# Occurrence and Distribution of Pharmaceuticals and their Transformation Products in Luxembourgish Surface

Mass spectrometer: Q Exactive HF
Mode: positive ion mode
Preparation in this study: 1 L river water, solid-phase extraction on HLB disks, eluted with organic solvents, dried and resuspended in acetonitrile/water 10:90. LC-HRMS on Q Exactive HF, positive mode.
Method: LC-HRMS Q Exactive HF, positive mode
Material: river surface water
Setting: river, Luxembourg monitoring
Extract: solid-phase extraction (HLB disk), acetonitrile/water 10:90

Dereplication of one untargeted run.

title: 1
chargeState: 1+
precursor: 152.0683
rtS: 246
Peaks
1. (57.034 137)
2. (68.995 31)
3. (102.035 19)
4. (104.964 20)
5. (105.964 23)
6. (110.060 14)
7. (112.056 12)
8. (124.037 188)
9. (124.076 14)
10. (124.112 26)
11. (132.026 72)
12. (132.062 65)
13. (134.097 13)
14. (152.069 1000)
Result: Ion formula C6H11NNaO2+; adduct and structure open. This ion alone may not settle the call.
Peak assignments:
  57.034: C3H5O+ (C3H6NNaO lost)
  68.995: CH2NaO2+ (C5H9N lost)
  110.060: C6H8NO+ (H3NaO lost)
  124.037: C4H7NNaO2+ (C2H4 lost)
  152.069: precursor

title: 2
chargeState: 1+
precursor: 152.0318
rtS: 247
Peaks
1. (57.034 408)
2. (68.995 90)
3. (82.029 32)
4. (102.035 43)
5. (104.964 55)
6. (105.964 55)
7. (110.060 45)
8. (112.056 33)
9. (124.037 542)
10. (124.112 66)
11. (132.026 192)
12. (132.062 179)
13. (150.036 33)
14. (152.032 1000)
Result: Ion formula C5H7NNaO3+; adduct and structure open. This ion alone may not settle the call.
Peak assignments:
  57.034: C3H5O+ (C2H2NNaO2 lost)
  68.995: CH2NaO2+ (C4H5NO lost)
  82.029: C4H4NO+ (CH3NaO2 lost)
  124.037: C4H7NNaO2+ (CO lost)
  152.032: precursor

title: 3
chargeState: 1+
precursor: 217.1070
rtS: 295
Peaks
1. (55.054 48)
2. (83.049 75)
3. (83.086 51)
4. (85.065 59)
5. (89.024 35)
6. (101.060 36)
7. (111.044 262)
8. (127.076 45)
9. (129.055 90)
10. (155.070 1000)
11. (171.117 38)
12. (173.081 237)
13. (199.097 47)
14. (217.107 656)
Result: Ion formula C10H17O5+; adduct and structure open.
Peak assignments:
  55.054: C4H7+
  83.049: C5H7O+
  83.086: C6H11+
  85.065: C5H9O+
  111.044: C6H7O2+
  127.076: C7H11O2+ (C3H6O3 lost)
  129.055: C6H9O3+ (C4H8O2 lost)
  155.070: C8H11O3+ (C2H6O2 lost)
  173.081: C8H13O4+ (C2H4O lost)
  199.097: C10H15O4+ (H2O lost)
  217.107: precursor

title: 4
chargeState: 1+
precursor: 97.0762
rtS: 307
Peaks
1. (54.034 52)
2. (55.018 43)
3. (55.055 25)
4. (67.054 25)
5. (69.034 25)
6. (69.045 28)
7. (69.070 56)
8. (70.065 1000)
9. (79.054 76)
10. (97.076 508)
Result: Likely formula C5H8N2 ([M+H]+, ion C5H9N2+).
Structure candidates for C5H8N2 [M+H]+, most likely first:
  30% pyrrolidine-2-carbonitrile, N#CC1CCCN1
  70% other
Peak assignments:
  54.034: C3H4N+ (C2H5N lost)
  70.065: C4H8N+ (HCN lost)
  97.076: precursor

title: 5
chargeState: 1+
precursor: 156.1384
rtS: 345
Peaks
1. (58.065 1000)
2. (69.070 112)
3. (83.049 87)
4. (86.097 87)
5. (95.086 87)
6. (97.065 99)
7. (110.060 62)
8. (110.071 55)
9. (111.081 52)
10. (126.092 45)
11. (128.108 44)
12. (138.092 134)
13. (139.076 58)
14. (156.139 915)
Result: Likely formula C9H17NO ([M+H]+, ion C9H18NO+).
Structure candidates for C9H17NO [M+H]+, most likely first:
  34% Triacetonamine, CC1(C)CC(=O)CC(C)(C)N1
  66% other
Peak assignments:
  58.065: C3H8N+ (C6H10O lost)
  69.070: C5H9+ (C4H9NO lost)
  83.049: C5H7O+ (C4H11N lost)
  86.097: C5H12N+ (C4H6O lost)
  95.086: C7H11+ (C2H7NO lost)
  97.065: C6H9O+ (C3H9N lost)
  111.081: C7H11O+ (C2H7N lost)
  126.092: C7H12NO+ (C2H6 lost)
  128.108: C7H14NO+ (C2H4 lost)
  156.139: precursor

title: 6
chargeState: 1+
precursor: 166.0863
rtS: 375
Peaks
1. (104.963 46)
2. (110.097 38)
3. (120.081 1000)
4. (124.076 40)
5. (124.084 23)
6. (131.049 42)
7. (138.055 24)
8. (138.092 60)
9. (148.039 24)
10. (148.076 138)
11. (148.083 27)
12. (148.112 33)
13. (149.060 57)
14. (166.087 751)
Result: Ion formula C9H12NO2+; adduct and structure open. Likely class: Carboxylic acids and derivatives.
Structure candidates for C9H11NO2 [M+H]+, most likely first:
  30% Phenylalanine, NC(Cc1ccccc1)C(=O)O
  70% other
Peak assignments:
  120.081: C8H10N+ (CH2O2 lost)
  131.049: C9H7O+ (H2O + NH3 lost)
  138.092: C8H12NO+ (CO lost)
  148.076: C9H10NO+ (H2O lost)
  149.060: C9H9O2+ (NH3 lost)
  166.087: precursor

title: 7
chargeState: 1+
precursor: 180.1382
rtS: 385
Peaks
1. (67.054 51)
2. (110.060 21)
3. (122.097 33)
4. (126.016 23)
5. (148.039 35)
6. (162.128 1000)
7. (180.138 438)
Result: Ion formula C11H18NO+; adduct and structure open.
Peak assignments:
  67.054: C5H7+
  162.128: C11H16N+ (H2O lost)
  180.138: precursor

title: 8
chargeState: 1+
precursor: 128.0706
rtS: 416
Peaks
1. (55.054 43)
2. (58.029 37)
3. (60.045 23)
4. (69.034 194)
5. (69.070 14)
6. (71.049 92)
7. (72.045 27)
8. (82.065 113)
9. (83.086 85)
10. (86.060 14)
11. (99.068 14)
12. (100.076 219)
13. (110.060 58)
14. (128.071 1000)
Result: Likely formula C6H9NO2 ([M+H]+, ion C6H10NO2+).
Peak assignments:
  55.054: C4H7+ (C2H3NO2 lost)
  58.029: C2H4NO+ (C4H6O lost)
  60.045: C2H6NO+ (C4H4O lost)
  69.034: C4H5O+ (C2H5NO lost)
  69.070: C5H9+ (CHNO2 lost)
  71.049: C4H7O+ (C2H3NO lost)
  72.045: C3H6NO+ (C3H4O lost)
  82.065: C5H8N+ (CH2O2 lost)
  86.060: C4H8NO+ (C2H2O lost)
  100.076: C5H10NO+ (CO lost)
  110.060: C6H8NO+ (H2O lost)
  128.071: precursor

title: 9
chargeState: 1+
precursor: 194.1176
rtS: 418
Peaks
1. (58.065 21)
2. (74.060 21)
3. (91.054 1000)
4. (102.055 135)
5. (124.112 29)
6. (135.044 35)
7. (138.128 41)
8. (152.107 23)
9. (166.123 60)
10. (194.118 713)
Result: Ion formula C11H16NO2+; adduct and structure open.
Peak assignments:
  91.054: C7H7+
  102.055: C4H8NO2+ (C7H8 lost)
  138.128: C9H16N+ (C2O2 lost)
  166.123: C10H16NO+ (CO lost)
  194.118: precursor

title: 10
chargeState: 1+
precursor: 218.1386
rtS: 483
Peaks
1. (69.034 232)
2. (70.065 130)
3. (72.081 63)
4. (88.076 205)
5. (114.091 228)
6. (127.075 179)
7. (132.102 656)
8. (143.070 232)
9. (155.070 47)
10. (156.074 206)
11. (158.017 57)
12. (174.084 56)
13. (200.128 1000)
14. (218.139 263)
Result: Ion formula C10H20NO4+; adduct and structure open.
Peak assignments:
  69.034: C4H5O+
  70.065: C4H8N+
  72.081: C4H10N+
  88.076: C4H10NO+
  114.091: C6H12NO+
  127.075: C7H11O2+ (C3H9NO2 lost)
  132.102: C6H14NO2+ (C4H6O2 lost)
  143.070: C7H11O3+ (C3H9NO lost)
  155.070: C8H11O3+ (C2H9NO lost)
  200.128: C10H18NO3+ (H2O lost)
  218.139: precursor

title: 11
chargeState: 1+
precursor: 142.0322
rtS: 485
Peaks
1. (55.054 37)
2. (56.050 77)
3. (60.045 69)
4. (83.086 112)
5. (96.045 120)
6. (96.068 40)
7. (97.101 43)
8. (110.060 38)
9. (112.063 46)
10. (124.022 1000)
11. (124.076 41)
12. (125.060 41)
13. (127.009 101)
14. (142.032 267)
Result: Ion formula C6H8NOS+; adduct and structure open.
Peak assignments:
  56.050: C3H6N+ (C3H2OS lost)
  60.045: C2H6NO+ (C4H2S lost)
  96.045: C5H6NO+ (CH2S lost)
  124.022: C6H6NS+ (H2O lost)
  127.009: C5H5NOS+•
  142.032: precursor

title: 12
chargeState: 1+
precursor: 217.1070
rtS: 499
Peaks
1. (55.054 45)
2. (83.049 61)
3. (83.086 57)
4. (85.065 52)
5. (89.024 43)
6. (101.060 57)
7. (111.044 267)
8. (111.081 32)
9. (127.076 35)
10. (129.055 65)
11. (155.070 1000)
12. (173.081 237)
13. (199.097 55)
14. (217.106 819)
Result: Ion formula C10H17O5+; adduct and structure open.
Peak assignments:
  55.054: C4H7+
  83.049: C5H7O+
  83.086: C6H11+
  85.065: C5H9O+
  89.024: C3H5O3+
  101.060: C5H9O2+
  111.044: C6H7O2+
  129.055: C6H9O3+ (C4H8O2 lost)
  155.070: C8H11O3+ (C2H6O2 lost)
  173.081: C8H13O4+ (C2H4O lost)
  199.097: C10H15O4+ (H2O lost)
  217.106: precursor

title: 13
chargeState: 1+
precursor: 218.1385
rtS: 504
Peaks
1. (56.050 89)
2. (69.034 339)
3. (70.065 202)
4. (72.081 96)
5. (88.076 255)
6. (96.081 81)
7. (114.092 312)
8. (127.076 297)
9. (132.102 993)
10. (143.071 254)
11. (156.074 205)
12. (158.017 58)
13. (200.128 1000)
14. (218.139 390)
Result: Ion formula C10H20NO4+; adduct and structure open.
Peak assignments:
  56.050: C3H6N+
  69.034: C4H5O+
  70.065: C4H8N+
  72.081: C4H10N+
  88.076: C4H10NO+
  96.081: C6H10N+
  114.092: C6H12NO+
  127.076: C7H11O2+ (C3H9NO2 lost)
  132.102: C6H14NO2+ (C4H6O2 lost)
  143.071: C7H11O3+ (C3H9NO lost)
  200.128: C10H18NO3+ (H2O lost)
  218.139: precursor

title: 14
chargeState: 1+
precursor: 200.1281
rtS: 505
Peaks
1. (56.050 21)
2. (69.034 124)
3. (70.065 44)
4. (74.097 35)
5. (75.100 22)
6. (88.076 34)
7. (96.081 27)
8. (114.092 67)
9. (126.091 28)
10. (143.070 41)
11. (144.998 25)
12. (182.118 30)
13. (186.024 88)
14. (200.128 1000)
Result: Ion formula C10H18NO3+; adduct and structure open.
Peak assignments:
  56.050: C3H6N+
  69.034: C4H5O+
  70.065: C4H8N+
  74.097: C4H12N+
  88.076: C4H10NO+
  96.081: C6H10N+
  114.092: C6H12NO+ (C4H6O2 lost)
  126.091: C7H12NO+ (C3H6O2 lost)
  143.070: C7H11O3+ (C3H7N lost)
  182.118: C10H16NO2+ (H2O lost)
  200.128: precursor

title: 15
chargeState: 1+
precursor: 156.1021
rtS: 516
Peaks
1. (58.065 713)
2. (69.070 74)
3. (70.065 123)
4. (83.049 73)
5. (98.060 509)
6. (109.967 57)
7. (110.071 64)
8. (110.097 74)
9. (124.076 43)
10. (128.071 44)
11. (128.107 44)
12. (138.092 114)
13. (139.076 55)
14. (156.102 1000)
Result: Ion formula C8H14NO2+; adduct and structure open.
Peak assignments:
  58.065: C3H8N+ (C5H6O2 lost)
  69.070: C5H9+ (C3H5NO2 lost)
  70.065: C4H8N+ (C4H6O2 lost)
  83.049: C5H7O+ (C3H7NO lost)
  98.060: C5H8NO+ (C3H6O lost)
  110.097: C7H12N+ (CH2O2 lost)
  124.076: C7H10NO+ (CH4O lost)
  128.071: C6H10NO2+ (C2H4 lost)
  128.107: C7H14NO+ (CO lost)
  138.092: C8H12NO+ (H2O lost)
  139.076: C8H11O2+ (NH3 lost)
  156.102: precursor

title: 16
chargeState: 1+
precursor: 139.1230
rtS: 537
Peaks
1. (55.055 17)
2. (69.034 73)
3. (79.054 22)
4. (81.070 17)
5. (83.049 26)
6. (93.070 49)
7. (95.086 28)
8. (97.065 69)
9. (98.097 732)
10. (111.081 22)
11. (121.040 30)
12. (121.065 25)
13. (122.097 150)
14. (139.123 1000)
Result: Ion formula C8H15N2+; adduct and structure open.
Peak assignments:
  93.070: C7H9+ (CH6N2 lost)
  98.097: C6H12N+ (C2H3N lost)
  122.097: C8H12N+ (NH3 lost)
  139.123: precursor

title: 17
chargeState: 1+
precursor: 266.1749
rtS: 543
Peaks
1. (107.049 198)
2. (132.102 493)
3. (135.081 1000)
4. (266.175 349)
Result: Ion formula C15H24NO3+; adduct and structure open.
Peak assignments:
  107.049: C7H7O+
  132.102: C6H14NO2+
  135.081: C9H11O+
  266.175: precursor

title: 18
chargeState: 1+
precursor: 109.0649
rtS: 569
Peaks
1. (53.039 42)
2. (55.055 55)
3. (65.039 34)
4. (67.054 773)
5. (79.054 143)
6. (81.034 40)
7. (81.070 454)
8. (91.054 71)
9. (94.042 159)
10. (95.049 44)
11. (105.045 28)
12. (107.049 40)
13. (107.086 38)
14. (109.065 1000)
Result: Likely formula C7H8O ([M+H]+, ion C7H9O+).
Peak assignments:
  53.039: C4H5+ (C3H4O lost)
  55.055: C4H7+ (C3H2O lost)
  65.039: C5H5+ (C2H4O lost)
  67.054: C5H7+ (C2H2O lost)
  79.054: C6H7+ (CH2O lost)
  81.034: C5H5O+ (C2H4 lost)
  81.070: C6H9+ (CO lost)
  91.054: C7H7+ (H2O lost)
  94.042: C6H6O+•
  95.049: C6H7O+ (CH2 lost)
  109.065: precursor

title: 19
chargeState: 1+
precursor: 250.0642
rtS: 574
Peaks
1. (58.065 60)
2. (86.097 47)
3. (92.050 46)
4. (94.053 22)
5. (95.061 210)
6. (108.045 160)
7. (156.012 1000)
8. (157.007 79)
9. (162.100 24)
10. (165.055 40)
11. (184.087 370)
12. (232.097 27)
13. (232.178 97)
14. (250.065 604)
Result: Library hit: Sulfapyridine; C11H11N3O2S; [M+H]+; Nc1ccc(S(=O)(=O)Nc2ccccn2)cc1.
Peak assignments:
  92.050: C6H6N+
  95.061: C5H7N2+
  108.045: C6H6NO+
  156.012: C6H6NO2S+ (C5H6N2 lost)
  157.007: C5H5N2O2S+ (C6H7N lost)
  184.087: C11H10N3+ (H2O2S lost)
  250.065: precursor

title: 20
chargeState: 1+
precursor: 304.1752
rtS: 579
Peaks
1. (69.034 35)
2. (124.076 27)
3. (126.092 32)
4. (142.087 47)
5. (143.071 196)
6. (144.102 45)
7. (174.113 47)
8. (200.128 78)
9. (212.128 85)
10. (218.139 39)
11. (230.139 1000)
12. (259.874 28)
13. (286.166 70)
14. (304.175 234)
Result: Likely formula C14H25NO6 ([M+H]+, ion C14H26NO6+). Likely class: Carboxylic acids and derivatives.
Peak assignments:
  142.087: C7H12NO2+
  143.071: C7H11O3+
  144.102: C7H14NO2+
  174.113: C8H16NO3+
  200.128: C10H18NO3+
  212.128: C11H18NO3+ (C3H8O3 lost)
  230.139: C11H20NO4+ (C3H6O2 lost)
  286.166: C14H24NO5+ (H2O lost)
  304.175: precursor

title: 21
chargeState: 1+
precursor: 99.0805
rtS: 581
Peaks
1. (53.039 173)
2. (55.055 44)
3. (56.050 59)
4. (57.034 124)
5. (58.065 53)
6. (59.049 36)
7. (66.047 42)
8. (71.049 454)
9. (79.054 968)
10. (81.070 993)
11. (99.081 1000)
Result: Likely formula C6H10O ([M+H]+, ion C6H11O+).
Structure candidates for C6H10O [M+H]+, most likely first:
  17% Methylpentynol, C#CC(C)(O)CC
  6% Cyclohexanone, O=C1CCCCC1
  5% 1-cyclobutylethanone, CC(=O)C1CCC1
  72% other
Peak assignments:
  53.039: C4H5+ (C2H6O lost)
  55.055: C4H7+ (C2H4O lost)
  57.034: C3H5O+ (C3H6 lost)
  71.049: C4H7O+ (C2H4 lost)
  81.070: C6H9+ (H2O lost)
  99.081: precursor

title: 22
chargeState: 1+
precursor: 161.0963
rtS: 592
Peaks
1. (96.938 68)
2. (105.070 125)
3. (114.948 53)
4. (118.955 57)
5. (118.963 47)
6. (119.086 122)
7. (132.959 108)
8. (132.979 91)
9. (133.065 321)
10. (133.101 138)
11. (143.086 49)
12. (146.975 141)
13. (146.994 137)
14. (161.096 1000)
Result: Ion formula C11H13O+; adduct and structure open.
Peak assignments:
  105.070: C8H9+ (C3H4O lost)
  119.086: C9H11+ (C2H2O lost)
  133.065: C9H9O+ (C2H4 lost)
  133.101: C10H13+ (CO lost)
  143.086: C11H11+ (H2O lost)
  161.096: precursor

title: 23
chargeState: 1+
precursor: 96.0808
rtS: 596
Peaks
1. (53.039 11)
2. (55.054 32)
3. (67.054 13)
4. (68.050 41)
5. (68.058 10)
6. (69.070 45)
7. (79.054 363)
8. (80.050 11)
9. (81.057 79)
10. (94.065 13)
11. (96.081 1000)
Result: Ion formula C6H10N+; adduct and structure open.
Peak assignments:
  55.054: C4H7+ (C2H3N lost)
  68.050: C4H6N+ (C2H4 lost)
  69.070: C5H9+ (HCN lost)
  79.054: C6H7+ (NH3 lost)
  96.081: precursor

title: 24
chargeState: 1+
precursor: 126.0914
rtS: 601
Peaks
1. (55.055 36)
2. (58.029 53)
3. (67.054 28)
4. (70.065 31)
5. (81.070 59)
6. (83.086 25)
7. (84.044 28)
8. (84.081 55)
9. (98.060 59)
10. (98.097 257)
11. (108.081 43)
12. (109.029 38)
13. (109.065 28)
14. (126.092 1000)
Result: Ion formula C7H12NO+; adduct and structure open.
Peak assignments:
  55.055: C4H7+ (C3H5NO lost)
  58.029: C2H4NO+ (C5H8 lost)
  67.054: C5H7+ (C2H5NO lost)
  70.065: C4H8N+ (C3H4O lost)
  81.070: C6H9+ (CH3NO lost)
  83.086: C6H11+ (HNCO lost)
  84.044: C4H6NO+ (C3H6 lost)
  84.081: C5H10N+ (C2H2O lost)
  98.060: C5H8NO+ (C2H4 lost)
  98.097: C6H12N+ (CO lost)
  108.081: C7H10N+ (H2O lost)
  109.065: C7H9O+ (NH3 lost)
  126.092: precursor

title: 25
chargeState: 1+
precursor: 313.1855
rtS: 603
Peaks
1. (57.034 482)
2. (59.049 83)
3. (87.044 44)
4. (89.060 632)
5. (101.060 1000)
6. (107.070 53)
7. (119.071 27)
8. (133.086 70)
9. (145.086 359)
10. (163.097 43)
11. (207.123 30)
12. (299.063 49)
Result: Likely formula C13H28O8 ([M+H]+, ion C13H29O8+). Likely class: Glycerolipids.
Structure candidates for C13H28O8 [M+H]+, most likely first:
  13% OCCOCCOCCOCC(O)COCCOCCO (in silico)
  8% OCCOCCOCCOCC(CO)OCCOCCO
  4% OCCOCCOCC(COCCO)OCCOCCO
  3% pentaerythritol ethoxylate (3/4 EO/OH), OCCOCC(COCCO)(COCCO)COCCO
  72% other
Peak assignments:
  57.034: C3H5O+
  59.049: C3H7O+
  87.044: C4H7O2+
  89.060: C4H9O2+
  101.060: C5H9O2+
  107.070: C4H11O3+
  133.086: C6H13O3+
  145.086: C7H13O3+
  163.097: C7H15O4+

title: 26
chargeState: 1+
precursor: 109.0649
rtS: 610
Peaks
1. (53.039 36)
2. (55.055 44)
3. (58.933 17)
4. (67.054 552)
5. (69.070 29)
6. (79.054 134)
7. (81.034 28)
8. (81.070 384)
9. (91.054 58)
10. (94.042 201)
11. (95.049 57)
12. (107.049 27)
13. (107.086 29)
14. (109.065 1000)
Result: Likely formula C7H8O ([M+H]+, ion C7H9O+).
Peak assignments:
  53.039: C4H5+ (C3H4O lost)
  55.055: C4H7+ (C3H2O lost)
  67.054: C5H7+ (C2H2O lost)
  79.054: C6H7+ (CH2O lost)
  81.034: C5H5O+ (C2H4 lost)
  81.070: C6H9+ (CO lost)
  91.054: C7H7+ (H2O lost)
  94.042: C6H6O+•
  95.049: C6H7O+ (CH2 lost)
  109.065: precursor

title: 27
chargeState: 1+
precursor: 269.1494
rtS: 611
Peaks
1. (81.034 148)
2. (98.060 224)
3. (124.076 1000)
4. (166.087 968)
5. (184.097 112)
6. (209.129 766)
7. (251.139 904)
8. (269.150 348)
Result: Likely formula C13H20N2O4 ([M+H]+, ion C13H21N2O4+).
Structure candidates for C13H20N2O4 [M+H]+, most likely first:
  15% O=C(O)CC(CCN1CCCC1=O)N1CCCC1=O (in silico)
  85% other
Peak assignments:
  81.034: C5H5O+
  98.060: C5H8NO+
  124.076: C7H10NO+
  166.087: C9H12NO2+
  184.097: C9H14NO3+ (C4H7NO lost)
  209.129: C11H17N2O2+ (C2H4O2 lost)
  251.139: C13H19N2O3+ (H2O lost)
  269.150: precursor

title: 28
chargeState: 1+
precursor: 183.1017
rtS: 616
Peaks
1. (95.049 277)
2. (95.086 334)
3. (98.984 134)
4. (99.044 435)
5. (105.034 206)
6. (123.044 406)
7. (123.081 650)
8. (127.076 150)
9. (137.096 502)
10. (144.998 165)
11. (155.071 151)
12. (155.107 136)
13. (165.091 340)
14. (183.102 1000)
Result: Likely formula C10H14O3 ([M+H]+, ion C10H15O3+).
Peak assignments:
  95.049: C6H7O+ (C4H8O2 lost)
  95.086: C7H11+ (C3H4O3 lost)
  99.044: C5H7O2+ (C5H8O lost)
  105.034: C7H5O+ (C3H10O2 lost)
  123.044: C7H7O2+ (C3H8O lost)
  123.081: C8H11O+ (C2H4O2 lost)
  127.076: C7H11O2+ (C3H4O lost)
  137.096: C9H13O+ (CH2O2 lost)
  155.071: C8H11O3+ (C2H4 lost)
  155.107: C9H15O2+ (CO lost)
  165.091: C10H13O2+ (H2O lost)
  183.102: precursor

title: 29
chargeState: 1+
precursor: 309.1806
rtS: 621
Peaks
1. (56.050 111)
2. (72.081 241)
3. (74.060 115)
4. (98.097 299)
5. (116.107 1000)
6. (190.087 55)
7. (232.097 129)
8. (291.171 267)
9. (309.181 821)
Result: C16H24N2O4, seen as [M+H]+. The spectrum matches Diacetolol, C(NC(C)C)C(O)COc1ccc(NC(C)=O)cc1C(C)=O (MSI level 2).
Peak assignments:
  56.050: C3H6N+
  72.081: C4H10N+
  74.060: C3H8NO+
  98.097: C6H12N+
  116.107: C6H14NO+
  190.087: C11H12NO2+
  232.097: C13H14NO3+ (C3H11NO lost)
  291.171: C16H23N2O3+ (H2O lost)
  309.181: precursor

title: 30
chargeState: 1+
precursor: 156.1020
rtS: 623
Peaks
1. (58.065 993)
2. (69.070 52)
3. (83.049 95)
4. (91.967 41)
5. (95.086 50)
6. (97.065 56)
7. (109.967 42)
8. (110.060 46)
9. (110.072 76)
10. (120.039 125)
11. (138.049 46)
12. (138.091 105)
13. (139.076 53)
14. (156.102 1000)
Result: Ion formula C8H14NO2+; adduct and structure open.
Peak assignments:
  58.065: C3H8N+ (C5H6O2 lost)
  69.070: C5H9+ (C3H5NO2 lost)
  83.049: C5H7O+ (C3H7NO lost)
  95.086: C7H11+ (CH3NO2 lost)
  97.065: C6H9O+ (C2H5NO lost)
  110.060: C6H8NO+ (C2H6O lost)
  138.091: C8H12NO+ (H2O lost)
  139.076: C8H11O2+ (NH3 lost)
  156.102: precursor
